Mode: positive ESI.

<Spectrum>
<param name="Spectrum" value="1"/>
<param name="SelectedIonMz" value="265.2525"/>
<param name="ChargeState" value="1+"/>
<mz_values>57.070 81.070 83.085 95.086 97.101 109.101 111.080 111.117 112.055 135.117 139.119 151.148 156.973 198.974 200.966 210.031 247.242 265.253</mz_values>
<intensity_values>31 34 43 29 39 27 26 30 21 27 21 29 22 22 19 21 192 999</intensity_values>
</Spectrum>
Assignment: Composition C18H33O+; not identified further. Elutes at 5.2 min. CE 23.
Peak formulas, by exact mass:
57.070 C4H9+
81.070 C6H9+
83.085 C6H11+
95.086 C7H11+
97.101 C7H13+
109.101 C8H13+
111.080 C7H11O+
111.117 C8H15+
135.117 C10H15+
151.148 C11H19+
247.242 C18H31+ (loss of H2O)
265.253 C18H33O+ (precursor)

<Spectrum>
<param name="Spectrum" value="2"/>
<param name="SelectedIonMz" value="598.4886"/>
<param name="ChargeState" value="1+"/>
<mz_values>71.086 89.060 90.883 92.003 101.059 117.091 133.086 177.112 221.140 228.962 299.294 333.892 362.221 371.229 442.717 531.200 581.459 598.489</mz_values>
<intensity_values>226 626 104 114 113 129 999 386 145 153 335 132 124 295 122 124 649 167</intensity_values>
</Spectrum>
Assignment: C31H68NO9+; most likely C31H64O9 as [M+NH4]+. No structure assigned. Elutes at 5.2 min. CE 23.
Peak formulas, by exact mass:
71.086 C5H11+
101.059 C5H9O2+
117.091 C6H13O2+
299.294 C19H39O2+
598.489 C31H68NO9+ (precursor)
Chance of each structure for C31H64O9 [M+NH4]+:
CCCCCCCCCCCCCCCOCCOCCOCCOCCOCCOCCOCCOCCO 37%
CC(C)CCCC(C)CCCC(C)CCOCCOCCOCCOCCOCCOCCOCCOCCO 3%
other 60%

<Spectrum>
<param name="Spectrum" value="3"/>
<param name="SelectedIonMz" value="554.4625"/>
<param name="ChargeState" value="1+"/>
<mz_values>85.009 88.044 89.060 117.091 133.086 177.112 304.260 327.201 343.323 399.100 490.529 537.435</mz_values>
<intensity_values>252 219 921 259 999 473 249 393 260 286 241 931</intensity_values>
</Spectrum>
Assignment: C29H64NO8+; most likely C29H60O8 as [M+NH4]+. No structure assigned. Likely class: Organooxygen compounds. Elutes at 5.3 min. CE 23.
Peak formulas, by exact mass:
117.091 C6H13O2+
327.201 C14H31O8+
537.435 C29H61O8+ (loss of NH3)
Chance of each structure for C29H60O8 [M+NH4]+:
CCCCCCCCCCCCCCCOCCOCCOCCOCCOCCOCCOCCO 51%
CC(C)CCCC(C)CCCC(C)CCOCCOCCOCCOCCOCCOCCOCCO 5%
other 44%

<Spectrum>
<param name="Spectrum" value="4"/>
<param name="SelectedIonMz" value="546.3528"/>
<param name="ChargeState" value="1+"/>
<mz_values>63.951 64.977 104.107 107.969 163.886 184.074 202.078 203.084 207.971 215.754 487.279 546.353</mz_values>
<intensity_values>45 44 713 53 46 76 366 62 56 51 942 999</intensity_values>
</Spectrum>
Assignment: Composition C26H54NNaO7P+; not identified further. Likely class: Glycerophospholipids. Elutes at 5.2 min. CE 23.
Peak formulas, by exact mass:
104.107 C5H14NO+
487.279 C23H45NaO7P+ (loss of C3H9N)
546.353 C26H54NNaO7P+ (precursor)

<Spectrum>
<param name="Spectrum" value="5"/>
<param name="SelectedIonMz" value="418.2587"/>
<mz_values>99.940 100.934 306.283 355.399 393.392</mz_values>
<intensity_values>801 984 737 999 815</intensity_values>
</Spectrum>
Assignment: No confident match or formula. Elutes at 5.3 min. CE 23.

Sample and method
Sample origin: Homo sapiens
Instrument: Thermo Orbitrap Exploris 240
Time: 24 hours post infection
Treatment: mock infection
Strain: HFF-hTERT fibroblasts
Material: cultured fibroblast cells
This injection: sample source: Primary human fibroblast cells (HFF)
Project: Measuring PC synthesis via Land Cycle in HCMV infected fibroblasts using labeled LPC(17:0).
